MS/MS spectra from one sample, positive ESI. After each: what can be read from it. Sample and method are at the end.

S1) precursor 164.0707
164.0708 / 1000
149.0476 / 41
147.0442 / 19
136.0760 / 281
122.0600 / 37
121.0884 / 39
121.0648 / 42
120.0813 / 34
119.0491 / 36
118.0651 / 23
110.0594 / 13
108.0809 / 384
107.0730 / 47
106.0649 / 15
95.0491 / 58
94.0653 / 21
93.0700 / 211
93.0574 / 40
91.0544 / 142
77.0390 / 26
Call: C9H10NO2+; most likely C9H9NO2 as [M+H]+. No structure assigned. Eluted at 5.0 min.
Assigned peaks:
- 164.0708 C9H10NO2+ (precursor)
- 149.0476 C8H7NO2+•
- 147.0442 C9H7O2+ (loss of NH3)
- 136.0760 C8H10NO+ (loss of CO)
- 122.0600 C7H8NO+ (loss of C2H2O)
- 121.0648 C8H9O+ (loss of HNCO)
- 120.0813 C8H10N+ (loss of CO2)
- 119.0491 C8H7O+ (loss of CH3NO)
- 118.0651 C8H8N+ (loss of CH2O2)
- 108.0809 C7H10N+ (loss of C2O2)
- 107.0730 C7H9N+•
- 95.0491 C6H7O+ (loss of C3H3NO)
- 94.0653 C6H8N+ (loss of C3H2O2)
- 93.0700 C7H9+ (loss of C2HNO2)
- 91.0544 C7H7+ (loss of C2H3NO2)
- 77.0390 C6H5+ (loss of C3H5NO2)

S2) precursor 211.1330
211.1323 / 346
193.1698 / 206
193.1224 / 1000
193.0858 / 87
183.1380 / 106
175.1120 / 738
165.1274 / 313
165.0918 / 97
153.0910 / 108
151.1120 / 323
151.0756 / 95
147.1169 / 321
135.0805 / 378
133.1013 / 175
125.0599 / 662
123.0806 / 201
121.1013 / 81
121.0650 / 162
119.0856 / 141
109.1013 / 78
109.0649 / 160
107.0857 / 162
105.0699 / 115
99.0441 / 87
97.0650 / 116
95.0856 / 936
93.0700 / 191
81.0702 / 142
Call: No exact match. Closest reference: 2-(6-hydroxy-6-methyloctyl)-2H-furan-5-one, CCC(C)(O)CCCCCC1C=CC(=O)O1 ([M+H-H2O]+ 209.1536), shifted by +1.9793 (+O -CH2). Ion formula C12H19O3+. The link is tentative. Eluted at 5.0 min.
Assigned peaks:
- 211.1323 C12H19O3+ (precursor)
- 193.1224 C12H17O2+ (loss of H2O)
- 175.1120 C12H15O+ (loss of 2 H2O)
- 165.1274 C11H17O+ (loss of CH2O2)
- 153.0910 C9H13O2+ (loss of C3H6O)
- 151.1120 C10H15O+ (loss of C2H4O2)
- 151.0756 C9H11O2+ (loss of C3H8O)
- 147.1169 C11H15+ (loss of CH2O2 + H2O)
- 135.0805 C9H11O+ (loss of C3H8O2)
- 133.1013 C10H13+ (loss of C2H6O3)
- 125.0599 C7H9O2+ (loss of C5H10O)
- 123.0806 C8H11O+ (loss of C4H8O2)
- 121.0650 C8H9O+ (loss of C4H10O2)
- 119.0856 C9H11+ (loss of C3H8O3)
- 109.1013 C8H13+
- 109.0649 C7H9O+
- 107.0857 C8H11+
- 105.0699 C8H9+
- 99.0441 C5H7O2+
- 97.0650 C6H9O+
- 95.0856 C7H11+
- 93.0700 C7H9+
- 81.0702 C6H9+

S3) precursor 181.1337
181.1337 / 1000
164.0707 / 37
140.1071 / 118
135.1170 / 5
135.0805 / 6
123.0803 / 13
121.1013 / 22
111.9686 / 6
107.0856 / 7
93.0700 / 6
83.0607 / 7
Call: Ion formula C10H17N2O+; adduct and structure open. Eluted at 5.0 min.
Assigned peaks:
- 181.1337 C10H17N2O+ (precursor)
- 140.1071 C8H14NO+ (loss of C2H3N)
- 135.0805 C9H11O+ (loss of CH6N2)
- 123.0803 C8H11O+ (loss of C2H6N2)
- 107.0856 C8H11+ (loss of C2H6N2O)
- 93.0700 C7H9+ (loss of C3H8N2O)
- 83.0607 C4H7N2+ (loss of C6H10O)

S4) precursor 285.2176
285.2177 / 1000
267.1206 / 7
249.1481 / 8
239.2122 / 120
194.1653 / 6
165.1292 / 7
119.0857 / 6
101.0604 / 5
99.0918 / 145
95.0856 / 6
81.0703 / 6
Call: C15H29N2O3+; most likely C15H28N2O3 as [M+H]+. No structure assigned. Eluted at 5.1 min.
Assigned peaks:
- 285.2177 C15H29N2O3+ (precursor)
- 239.2122 C14H27N2O+ (loss of CH2O2)
- 119.0857 C9H11+
- 99.0918 C5H11N2+
- 81.0703 C6H9+

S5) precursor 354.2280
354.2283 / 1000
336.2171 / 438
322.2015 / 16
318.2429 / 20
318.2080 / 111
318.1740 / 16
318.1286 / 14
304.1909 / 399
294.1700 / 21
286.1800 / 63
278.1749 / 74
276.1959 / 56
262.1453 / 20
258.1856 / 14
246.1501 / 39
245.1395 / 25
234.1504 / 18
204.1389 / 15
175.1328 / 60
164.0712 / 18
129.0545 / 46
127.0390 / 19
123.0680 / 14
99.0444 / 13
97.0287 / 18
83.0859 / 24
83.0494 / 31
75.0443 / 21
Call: C19H32NO5+; most likely C19H31NO5 as [M+H]+. No structure assigned. Eluted at 5.2 min.
Assigned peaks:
- 354.2283 C19H32NO5+ (precursor)
- 336.2171 C19H30NO4+ (loss of H2O)
- 304.1909 C18H26NO3+ (loss of CH6O2)
- 294.1700 C16H24NO4+ (loss of C3H8O)
- 286.1800 C18H24NO2+ (loss of CH8O3)
- 278.1749 C16H24NO3+ (loss of C3H8O2)
- 276.1959 C17H26NO2+ (loss of C2H6O3)
- 245.1395 C12H21O5+
- 175.1328 C9H19O3+
- 164.0712 C9H10NO2+
- 129.0545 C6H9O3+
- 127.0390 C6H7O3+
- 97.0287 C5H5O2+
- 83.0859 C6H11+
- 83.0494 C5H7O+
- 75.0443 C3H7O2+

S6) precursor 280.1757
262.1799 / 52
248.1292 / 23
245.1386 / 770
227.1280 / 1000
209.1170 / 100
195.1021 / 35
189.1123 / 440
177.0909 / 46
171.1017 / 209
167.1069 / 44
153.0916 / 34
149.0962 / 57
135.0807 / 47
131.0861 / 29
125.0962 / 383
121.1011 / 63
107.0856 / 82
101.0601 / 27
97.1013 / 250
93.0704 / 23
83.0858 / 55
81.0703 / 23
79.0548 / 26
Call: C12H26NO6+; most likely C12H22O6 as [M+NH4]+. No structure assigned. Eluted at 5.2 min.
Assigned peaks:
- 245.1386 C12H21O5+ (loss of H2O + NH3)
- 227.1280 C12H19O4+ (loss of 2 H2O + NH3)
- 209.1170 C12H17O3+ (loss of H9NO3)
- 189.1123 C9H17O4+ (loss of C3H9NO2)
- 177.0909 C11H13O2+
- 171.1017 C9H15O3+
- 167.1069 C10H15O2+
- 149.0962 C10H13O+
- 135.0807 C9H11O+
- 125.0962 C8H13O+
- 107.0856 C8H11+
- 97.1013 C7H13+
- 83.0858 C6H11+

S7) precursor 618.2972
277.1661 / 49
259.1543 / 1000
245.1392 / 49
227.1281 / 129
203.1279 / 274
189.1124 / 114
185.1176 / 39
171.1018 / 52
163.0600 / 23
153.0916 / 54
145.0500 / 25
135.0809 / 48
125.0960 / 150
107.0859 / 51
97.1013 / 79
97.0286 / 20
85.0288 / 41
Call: Ion formula C25H48NO16+; adduct and structure open. Eluted at 5.3 min.
Assigned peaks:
- 259.1543 C13H23O5+
- 245.1392 C12H21O5+
- 227.1281 C12H19O4+
- 203.1279 C10H19O4+
- 189.1124 C9H17O4+
- 171.1018 C9H15O3+
- 153.0916 C9H13O2+
- 135.0809 C9H11O+
- 125.0960 C8H13O+
- 107.0859 C8H11+
- 97.1013 C7H13+
- 85.0288 C4H5O2+

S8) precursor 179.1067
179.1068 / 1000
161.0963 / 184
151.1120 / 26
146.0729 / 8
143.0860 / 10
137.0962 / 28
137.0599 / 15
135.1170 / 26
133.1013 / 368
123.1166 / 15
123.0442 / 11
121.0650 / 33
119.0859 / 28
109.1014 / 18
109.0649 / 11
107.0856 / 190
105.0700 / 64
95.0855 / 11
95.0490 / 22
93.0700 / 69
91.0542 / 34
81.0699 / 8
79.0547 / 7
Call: Level 3: related to the [M+H]+ ion of Loliolide, CC1(C)CC(O)CC2(C)OC(=O)C=C12, with -H2O (-18.0106 Da). Ion formula C11H15O2+. Most simply water lost: an anhydro form, or an in-source dehydration ion of the same compound, position undetermined. Treat the relationship as a lead only. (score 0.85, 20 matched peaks). Eluted at 5.3 min.
Assigned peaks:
- 179.1068 C11H15O2+ (precursor)
- 161.0963 C11H13O+ (loss of H2O)
- 151.1120 C10H15O+ (loss of CO)
- 143.0860 C11H11+ (loss of 2 H2O)
- 137.0962 C9H13O+ (loss of C2H2O)
- 137.0599 C8H9O2+ (loss of C3H6)
- 135.1170 C10H15+ (loss of CO2)
- 133.1013 C10H13+ (loss of CH2O2)
- 123.1166 C9H15+ (loss of C2O2)
- 123.0442 C7H7O2+ (loss of C4H8)
- 121.0650 C8H9O+ (loss of C3H6O)
- 119.0859 C9H11+ (loss of C2H4O2)
- 109.1014 C8H13+ (loss of C3H2O2)
- 109.0649 C7H9O+ (loss of C4H6O)
- 107.0856 C8H11+ (loss of C3H4O2)
- 105.0700 C8H9+ (loss of C3H6O2)
- 95.0855 C7H11+ (loss of C4H4O2)
- 95.0490 C6H7O+ (loss of C5H8O)
- 93.0700 C7H9+ (loss of C4H6O2)
- 91.0542 C7H7+ (loss of C4H8O2)
- 81.0699 C6H9+ (loss of C5H6O2)
- 79.0547 C6H7+

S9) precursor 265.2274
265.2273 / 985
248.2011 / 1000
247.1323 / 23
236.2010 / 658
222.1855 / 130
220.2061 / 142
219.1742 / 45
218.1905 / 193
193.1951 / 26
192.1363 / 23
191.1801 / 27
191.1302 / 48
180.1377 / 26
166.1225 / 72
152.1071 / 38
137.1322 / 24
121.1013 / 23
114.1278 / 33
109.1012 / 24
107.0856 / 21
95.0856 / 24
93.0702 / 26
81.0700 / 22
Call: Ion formula C16H29N2O+; adduct and structure open. Eluted at 5.3 min.
Assigned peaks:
- 265.2273 C16H29N2O+ (precursor)
- 248.2011 C16H26NO+ (loss of NH3)
- 236.2010 C15H26NO+ (loss of CH3N)
- 222.1855 C14H24NO+ (loss of C2H5N)
- 220.2061 C15H26N+ (loss of CH3NO)
- 219.1742 C15H23O+ (loss of CH6N2)
- 218.1905 C15H24N+ (loss of CH5NO)
- 166.1225 C10H16NO+ (loss of C6H13N)

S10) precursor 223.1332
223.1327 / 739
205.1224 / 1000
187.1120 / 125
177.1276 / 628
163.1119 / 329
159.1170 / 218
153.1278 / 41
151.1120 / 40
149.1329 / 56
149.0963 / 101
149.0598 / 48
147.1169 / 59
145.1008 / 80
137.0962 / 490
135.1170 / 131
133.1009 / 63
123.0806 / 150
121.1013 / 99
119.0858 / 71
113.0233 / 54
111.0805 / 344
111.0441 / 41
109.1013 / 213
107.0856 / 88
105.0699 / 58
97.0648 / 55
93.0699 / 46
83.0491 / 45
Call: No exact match. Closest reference: 2-(6-hydroxy-6-methyloctyl)-2H-furan-5-one, CCC(C)(O)CCCCCC1C=CC(=O)O1 ([M+H-H2O]+ 209.1536), shifted by +13.9793 (+O -H2). That gives C13H19O3+. Suggests CH2 oxidized to a carbonyl. The formula is firmer than the structure. Eluted at 5.3 min.
Assigned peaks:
- 223.1327 C13H19O3+ (precursor)
- 205.1224 C13H17O2+ (loss of H2O)
- 187.1120 C13H15O+ (loss of 2 H2O)
- 177.1276 C12H17O+ (loss of CH2O2)
- 163.1119 C11H15O+ (loss of C2H4O2)
- 149.1329 C11H17+ (loss of C2H2O3)
- 149.0963 C10H13O+ (loss of C3H6O2)
- 149.0598 C9H9O2+ (loss of C4H10O)
- 147.1169 C11H15+ (loss of C2H4O3)
- 145.1008 C11H13+ (loss of C2H6O3)
- 137.0962 C9H13O+ (loss of C4H6O2)
- 135.1170 C10H15+ (loss of C3H4O3)
- 133.1009 C10H13+ (loss of C3H6O3)
- 123.0806 C8H11O+
- 119.0858 C9H11+
- 113.0233 C5H5O3+
- 111.0805 C7H11O+
- 109.1013 C8H13+
- 107.0856 C8H11+
- 105.0699 C8H9+
- 97.0648 C6H9O+
- 93.0699 C7H9+
- 83.0491 C5H7O+

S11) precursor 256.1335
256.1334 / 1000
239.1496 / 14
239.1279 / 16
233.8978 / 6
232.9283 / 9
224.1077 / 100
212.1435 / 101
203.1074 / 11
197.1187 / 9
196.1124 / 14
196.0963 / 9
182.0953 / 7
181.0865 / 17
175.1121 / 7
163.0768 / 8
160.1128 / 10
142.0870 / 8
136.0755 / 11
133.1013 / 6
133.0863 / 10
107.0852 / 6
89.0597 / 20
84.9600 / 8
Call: Ion formula C16H18NO2+; adduct and structure open. Eluted at 5.4 min.
Assigned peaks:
- 256.1334 C16H18NO2+ (precursor)
- 224.1077 C15H14NO+ (loss of CH4O)
- 212.1435 C15H18N+ (loss of CO2)
- 203.1074 C13H15O2+ (loss of C3H3N)
- 196.1124 C14H14N+ (loss of C2H4O2)
- 175.1121 C12H15O+ (loss of C4H3NO)
- 160.1128 C11H14N+ (loss of C5H4O2)
- 142.0870 C7H12NO2+
- 136.0755 C8H10NO+
- 133.1013 C10H13+
- 107.0852 C8H11+

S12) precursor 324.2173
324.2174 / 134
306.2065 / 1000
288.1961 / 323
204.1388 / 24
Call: C18H30NO4+; most likely C18H29NO4 as [M+H]+. No structure assigned. Eluted at 5.4 min.
Assigned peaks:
- 324.2174 C18H30NO4+ (precursor)
- 306.2065 C18H28NO3+ (loss of H2O)
- 288.1961 C18H26NO2+ (loss of 2 H2O)

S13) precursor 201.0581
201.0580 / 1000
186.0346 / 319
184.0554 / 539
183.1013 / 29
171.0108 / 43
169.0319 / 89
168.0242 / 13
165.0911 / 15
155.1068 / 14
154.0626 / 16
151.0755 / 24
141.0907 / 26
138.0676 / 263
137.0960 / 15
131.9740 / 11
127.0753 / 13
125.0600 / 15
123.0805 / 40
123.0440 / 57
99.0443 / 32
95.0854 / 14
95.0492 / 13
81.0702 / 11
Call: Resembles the [M+H]+ spectrum of Methiocarb-sulfoxide phenol (Cc1cc(O)cc(C)c1S(C)=O, m/z 185.0631); the precursor differs by +O. Ion C9H13O3S+, neutral C9H12O3S. Probably an extra oxygen (hydroxylated or oxidized form); the site is not known. The link is tentative. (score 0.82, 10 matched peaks). Eluted at 5.5 min.
Assigned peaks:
- 201.0580 C9H13O3S+ (precursor)
- 186.0346 C8H10O3S+•
- 184.0554 C9H12O2S+•
- 169.0319 C8H9O2S+ (loss of CH4O)
- 138.0676 C8H10O2+•
- 125.0600 C7H9O2+ (loss of C2H4OS)
- 123.0805 C8H11O+ (loss of CH2O2S)
- 123.0440 C7H7O2+ (loss of C2H6OS)
- 95.0492 C6H7O+

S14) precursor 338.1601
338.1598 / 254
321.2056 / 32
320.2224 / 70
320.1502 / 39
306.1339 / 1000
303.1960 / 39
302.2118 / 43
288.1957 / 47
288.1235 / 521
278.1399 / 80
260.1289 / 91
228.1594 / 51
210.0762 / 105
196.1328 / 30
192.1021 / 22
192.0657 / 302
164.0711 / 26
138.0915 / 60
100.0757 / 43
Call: C17H24NO6+; most likely C17H23NO6 as [M+H]+. No structure assigned. Eluted at 5.6 min.
Assigned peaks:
- 338.1598 C17H24NO6+ (precursor)
- 306.1339 C16H20NO5+ (loss of CH4O)
- 288.1235 C16H18NO4+ (loss of CH6O2)
- 278.1399 C15H20NO4+ (loss of C2H4O2)
- 260.1289 C15H18NO3+ (loss of C2H6O3)
- 210.0762 C10H12NO4+
- 192.0657 C10H10NO3+
- 138.0915 C8H12NO+
- 100.0757 C5H10NO+

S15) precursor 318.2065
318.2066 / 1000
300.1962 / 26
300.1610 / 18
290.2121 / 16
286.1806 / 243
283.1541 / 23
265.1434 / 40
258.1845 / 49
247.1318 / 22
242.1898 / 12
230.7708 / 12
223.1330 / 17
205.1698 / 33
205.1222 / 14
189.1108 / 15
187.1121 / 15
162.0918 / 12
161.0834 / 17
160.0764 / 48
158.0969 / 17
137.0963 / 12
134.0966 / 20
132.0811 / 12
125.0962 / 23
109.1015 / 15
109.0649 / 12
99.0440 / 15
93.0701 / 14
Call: Ion formula C19H28NO3+; adduct and structure open. Eluted at 5.7 min.
Assigned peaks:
- 318.2066 C19H28NO3+ (precursor)
- 300.1962 C19H26NO2+ (loss of H2O)
- 290.2121 C18H28NO2+ (loss of CO)
- 286.1806 C18H24NO2+ (loss of CH4O)
- 258.1845 C17H24NO+ (loss of C2H4O2)
- 242.1898 C17H24N+ (loss of C2H4O3)
- 223.1330 C13H19O3+ (loss of C6H9N)
- 205.1222 C13H17O2+
- 187.1121 C13H15O+
- 162.0918 C10H12NO+
- 160.0764 C10H10NO+
- 158.0969 C11H12N+
- 137.0963 C9H13O+
- 134.0966 C9H12N+
- 132.0811 C9H10N+
- 125.0962 C8H13O+
- 109.1015 C8H13+
- 109.0649 C7H9O+
- 99.0440 C5H7O2+
- 93.0701 C7H9+

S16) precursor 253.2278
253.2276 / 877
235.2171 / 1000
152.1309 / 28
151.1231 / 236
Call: Ion formula C15H29N2O+; adduct and structure open. Eluted at 5.8 min.
Assigned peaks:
- 253.2276 C15H29N2O+ (precursor)
- 235.2171 C15H27N2+ (loss of H2O)
- 151.1231 C9H15N2+

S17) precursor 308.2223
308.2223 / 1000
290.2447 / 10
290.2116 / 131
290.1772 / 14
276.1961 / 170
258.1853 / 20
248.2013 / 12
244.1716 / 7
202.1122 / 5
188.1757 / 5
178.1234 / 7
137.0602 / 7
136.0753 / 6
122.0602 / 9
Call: C18H30NO3+; most likely C18H29NO3 as [M+H]+. No structure assigned. Eluted at 6.2 min.
Assigned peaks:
- 308.2223 C18H30NO3+ (precursor)
- 290.2116 C18H28NO2+ (loss of H2O)
- 276.1961 C17H26NO2+ (loss of CH4O)
- 258.1853 C17H24NO+ (loss of CH6O2)
- 248.2013 C16H26NO+ (loss of C2H4O2)
- 137.0602 C8H9O2+
- 122.0602 C7H8NO+

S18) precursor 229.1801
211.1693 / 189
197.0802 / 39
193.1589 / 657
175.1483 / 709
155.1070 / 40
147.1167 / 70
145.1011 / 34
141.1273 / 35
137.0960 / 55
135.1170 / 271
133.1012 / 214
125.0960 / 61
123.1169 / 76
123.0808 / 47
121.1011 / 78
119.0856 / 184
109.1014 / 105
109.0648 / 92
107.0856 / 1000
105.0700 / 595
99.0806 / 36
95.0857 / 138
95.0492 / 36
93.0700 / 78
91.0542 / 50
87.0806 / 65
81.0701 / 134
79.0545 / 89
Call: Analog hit: 3-hydroxylauric acid | CCCCCCCCCC(O)CC(=O)O | [M+H]+ | delta +12.0000 | +C. Likely C13H24O3, observed as [M+H]+. Treat the relationship as a lead only. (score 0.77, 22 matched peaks). Eluted at 6.3 min.
Assigned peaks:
- 211.1693 C13H23O2+ (loss of H2O)
- 193.1589 C13H21O+ (loss of 2 H2O)
- 175.1483 C13H19+ (loss of 3 H2O)
- 155.1070 C9H15O2+ (loss of C4H10O)
- 147.1167 C11H15+ (loss of C2H10O3)
- 145.1011 C11H13+ (loss of C2H12O3)
- 135.1170 C10H15+ (loss of C3H10O3)
- 133.1012 C10H13+ (loss of C3H12O3)
- 125.0960 C8H13O+
- 123.1169 C9H15+
- 123.0808 C8H11O+
- 119.0856 C9H11+
- 109.1014 C8H13+
- 109.0648 C7H9O+
- 107.0856 C8H11+
- 105.0700 C8H9+
- 95.0857 C7H11+
- 95.0492 C6H7O+
- 93.0700 C7H9+
- 91.0542 C7H7+
- 81.0701 C6H9+
- 79.0545 C6H7+

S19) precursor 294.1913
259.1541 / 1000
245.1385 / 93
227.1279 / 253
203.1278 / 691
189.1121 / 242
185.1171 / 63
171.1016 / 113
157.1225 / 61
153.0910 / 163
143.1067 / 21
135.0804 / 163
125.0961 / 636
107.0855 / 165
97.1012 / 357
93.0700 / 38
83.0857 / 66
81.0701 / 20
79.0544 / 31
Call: C13H28NO6+; most likely C13H24O6 as [M+NH4]+. No structure assigned. Eluted at 6.4 min.
Structure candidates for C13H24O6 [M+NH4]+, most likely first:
- 9-O-(2,3-dihydroxypropyl) 1-O-methyl nonanedioate, COC(=O)CCCCCCCC(=O)OCC(O)CO (in silico): 9%
- COC(=O)CCCCCCCC(=O)OC(CO)CO (in silico): 3%
- other: 88%
Assigned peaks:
- 259.1541 C13H23O5+ (loss of H2O + NH3)
- 245.1385 C12H21O5+ (loss of CH7NO)
- 227.1279 C12H19O4+ (loss of CH9NO2)
- 203.1278 C10H19O4+ (loss of C3H9NO2)
- 189.1121 C9H17O4+
- 185.1171 C10H17O3+
- 157.1225 C9H17O2+
- 153.0910 C9H13O2+
- 135.0804 C9H11O+
- 125.0961 C8H13O+
- 107.0855 C8H11+
- 97.1012 C7H13+
- 83.0857 C6H11+

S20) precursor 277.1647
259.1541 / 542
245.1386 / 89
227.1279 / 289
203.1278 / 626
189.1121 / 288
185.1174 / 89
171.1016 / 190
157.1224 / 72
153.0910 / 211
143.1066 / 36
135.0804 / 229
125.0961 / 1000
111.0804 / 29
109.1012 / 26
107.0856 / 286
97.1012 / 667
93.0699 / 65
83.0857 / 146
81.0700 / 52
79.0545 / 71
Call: C13H25O6+; most likely C13H24O6 as [M+H]+. No structure assigned. Eluted at 6.4 min.
Structure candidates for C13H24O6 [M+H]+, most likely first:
- 9-O-(2,3-dihydroxypropyl) 1-O-methyl nonanedioate, COC(=O)CCCCCCCC(=O)OCC(O)CO (in silico): 14%
- other: 86%
Assigned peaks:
- 259.1541 C13H23O5+ (loss of H2O)
- 245.1386 C12H21O5+ (loss of CH4O)
- 227.1279 C12H19O4+ (loss of CH6O2)
- 203.1278 C10H19O4+ (loss of C3H6O2)
- 189.1121 C9H17O4+ (loss of C4H8O2)
- 185.1174 C10H17O3+ (loss of C3H8O3)
- 171.1016 C9H15O3+
- 157.1224 C9H17O2+
- 135.0804 C9H11O+
- 125.0961 C8H13O+
- 107.0856 C8H11+
- 97.1012 C7H13+
- 93.0699 C7H9+
- 83.0857 C6H11+
- 81.0700 C6H9+
- 79.0545 C6H7+

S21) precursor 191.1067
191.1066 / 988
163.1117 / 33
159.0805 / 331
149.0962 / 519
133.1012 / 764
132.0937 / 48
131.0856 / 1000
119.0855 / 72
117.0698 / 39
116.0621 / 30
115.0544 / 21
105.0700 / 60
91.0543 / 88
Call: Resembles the [M+H-H2O]+ spectrum of Methyl jasmonate (CCC=CCC1C(=O)CCC1CC(=O)OC, m/z 207.1380); the precursor differs by -CH4. That gives C12H15O2+. Treat the relationship as a lead only. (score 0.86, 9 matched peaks). Eluted at 6.4 min.
Assigned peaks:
- 191.1066 C12H15O2+ (precursor)
- 159.0805 C11H11O+ (loss of CH4O)
- 149.0962 C10H13O+ (loss of C2H2O)
- 133.1012 C10H13+ (loss of C2H2O2)
- 131.0856 C10H11+ (loss of C2H4O2)
- 119.0855 C9H11+ (loss of C3H4O2)
- 117.0698 C9H9+ (loss of C3H6O2)
- 115.0544 C9H7+ (loss of C3H8O2)
- 105.0700 C8H9+ (loss of C4H6O2)
- 91.0543 C7H7+

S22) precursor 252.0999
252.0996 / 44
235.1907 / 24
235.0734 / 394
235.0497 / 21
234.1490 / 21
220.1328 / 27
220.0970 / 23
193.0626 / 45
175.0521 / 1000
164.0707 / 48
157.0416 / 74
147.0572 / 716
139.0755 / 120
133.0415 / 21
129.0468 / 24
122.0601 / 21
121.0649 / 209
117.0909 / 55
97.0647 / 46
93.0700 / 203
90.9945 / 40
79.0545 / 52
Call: C10H19ClNO4+; most likely C10H15ClO4 as [M+NH4]+. No structure assigned. Eluted at 6.5 min.
Assigned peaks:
- 252.0996 C10H19ClNO4+ (precursor)
- 235.0734 C10H16ClO4+ (loss of NH3)
- 193.0626 C8H14ClO3+ (loss of C2H5NO)
- 175.0521 C8H12ClO2+ (loss of C2H7NO2)
- 157.0416 C8H10ClO+ (loss of C2H9NO3)
- 147.0572 C7H12ClO+
- 139.0755 C8H11O2+
- 121.0649 C8H9O+
- 117.0909 C6H13O2+
- 97.0647 C6H9O+
- 93.0700 C7H9+
- 90.9945 C3H4ClO+
- 79.0545 C6H7+

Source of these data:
Source given for the study: environmental samples
Study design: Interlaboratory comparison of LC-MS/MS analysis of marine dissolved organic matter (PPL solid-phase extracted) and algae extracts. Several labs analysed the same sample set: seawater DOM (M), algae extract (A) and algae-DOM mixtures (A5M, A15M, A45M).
Sample: extract: PPL solid-phase extraction; method: laboratory 1; material: algae extract
Data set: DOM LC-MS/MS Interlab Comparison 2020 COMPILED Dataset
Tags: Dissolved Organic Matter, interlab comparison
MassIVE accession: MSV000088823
